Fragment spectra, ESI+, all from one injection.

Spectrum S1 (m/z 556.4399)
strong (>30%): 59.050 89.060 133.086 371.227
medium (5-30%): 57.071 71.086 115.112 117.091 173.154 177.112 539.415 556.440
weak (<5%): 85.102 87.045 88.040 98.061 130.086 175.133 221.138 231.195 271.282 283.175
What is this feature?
Likely formula C28H58O9 ([M+NH4]+, ion C28H62NO9+). Likely class: Organooxygen compounds. It comes off at 3.1 min.
Possible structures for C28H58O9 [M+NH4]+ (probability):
- CCCCOCC(C)OCC(C)OCC(C)OCC(C)OCC(C)OCC(C)OCC(C)OCC(C)O (49%)
- CCCCOC(C)COC(C)COC(C)COC(C)COC(C)COC(C)COC(C)COC(C)CO (8%)
- something else (43%)
Annotated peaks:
- m/z 57.071 C4H9+
- m/z 59.050 C3H7O+
- m/z 71.086 C5H11+
- m/z 85.102 C6H13+
- m/z 89.060 C4H9O2+
- m/z 115.112 C7H15O+
- m/z 117.091 C6H13O2+
- m/z 133.086 C6H13O3+
- m/z 173.154 C10H21O2+
- m/z 177.112 C8H17O4+
- m/z 371.227 C16H35O9+
- m/z 539.415 C28H59O9+ (NH3 lost)
- m/z 556.440 C28H62NO9+ (precursor)

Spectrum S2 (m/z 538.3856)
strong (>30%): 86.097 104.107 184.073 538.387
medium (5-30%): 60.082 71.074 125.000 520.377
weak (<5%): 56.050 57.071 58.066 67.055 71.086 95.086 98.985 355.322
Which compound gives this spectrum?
Lipid: LPC 19:0 (C27H56NO7P, [M+H]+). The spectrum gives chain length, not branching or attachment site. It comes off at 3.1 min.
Annotated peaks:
- m/z 60.082 C3H10N+
- m/z 86.097 C5H12N+
- m/z 104.107 C5H14NO+
- m/z 125.000 C2H6O4P+
- m/z 184.073 C5H15NO4P+
- m/z 520.377 C27H55NO6P+ (H2O lost)
- m/z 538.387 C27H57NO7P+ (precursor)

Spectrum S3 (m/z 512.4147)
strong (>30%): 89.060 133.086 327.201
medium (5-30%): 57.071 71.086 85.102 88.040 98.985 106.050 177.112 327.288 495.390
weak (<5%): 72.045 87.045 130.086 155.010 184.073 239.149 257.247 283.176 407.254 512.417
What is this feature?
Composition C26H58NO8+; not identified further. Likely class: Organooxygen compounds. It comes off at 3.1 min.
Annotated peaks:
- m/z 57.071 C4H9+
- m/z 71.086 C5H11+
- m/z 85.102 C6H13+
- m/z 87.045 C4H7O2+
- m/z 89.060 C4H9O2+
- m/z 133.086 C6H13O3+
- m/z 177.112 C8H17O4+
- m/z 327.201 C14H31O8+
- m/z 495.390 C26H55O8+ (NH3 lost)
- m/z 512.417 C26H58NO8+ (precursor)

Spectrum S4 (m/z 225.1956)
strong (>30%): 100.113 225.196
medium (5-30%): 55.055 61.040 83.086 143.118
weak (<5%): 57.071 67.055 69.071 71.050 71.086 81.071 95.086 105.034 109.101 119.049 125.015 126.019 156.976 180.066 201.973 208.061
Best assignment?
[M+H]+ of C13H24N2O. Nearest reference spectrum Dicyclohexylurea, O=C(NC1CCCCC1)NC1CCCCC1; the fit is partial, so an isomer is as likely. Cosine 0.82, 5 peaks. It comes off at 3.1 min.
Annotated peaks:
- m/z 55.055 C4H7+
- m/z 83.086 C6H11+
- m/z 100.113 C6H14N+
- m/z 143.118 C7H15N2O+ (C6H10 lost)
- m/z 225.196 C13H25N2O+ (precursor)

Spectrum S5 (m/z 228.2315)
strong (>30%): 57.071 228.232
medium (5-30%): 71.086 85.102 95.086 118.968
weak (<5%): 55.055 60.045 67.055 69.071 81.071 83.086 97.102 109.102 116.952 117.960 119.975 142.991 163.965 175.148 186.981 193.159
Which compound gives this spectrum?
Composition C14H30NO+; not identified further. It comes off at 3.1 min.
Annotated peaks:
- m/z 55.055 C4H7+
- m/z 57.071 C4H9+
- m/z 60.045 C2H6NO+
- m/z 67.055 C5H7+
- m/z 69.071 C5H9+
- m/z 71.086 C5H11+
- m/z 81.071 C6H9+
- m/z 83.086 C6H11+
- m/z 85.102 C6H13+
- m/z 95.086 C7H11+
- m/z 97.102 C7H13+
- m/z 109.102 C8H13+
- m/z 228.232 C14H30NO+ (precursor)

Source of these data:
Source: Mus musculus
Acquired on: Q Exactive Plus
Material: lung tissue
Method: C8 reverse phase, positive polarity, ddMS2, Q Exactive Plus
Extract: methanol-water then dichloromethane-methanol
Health: healthy
Treatment: uninfected control
Dataset: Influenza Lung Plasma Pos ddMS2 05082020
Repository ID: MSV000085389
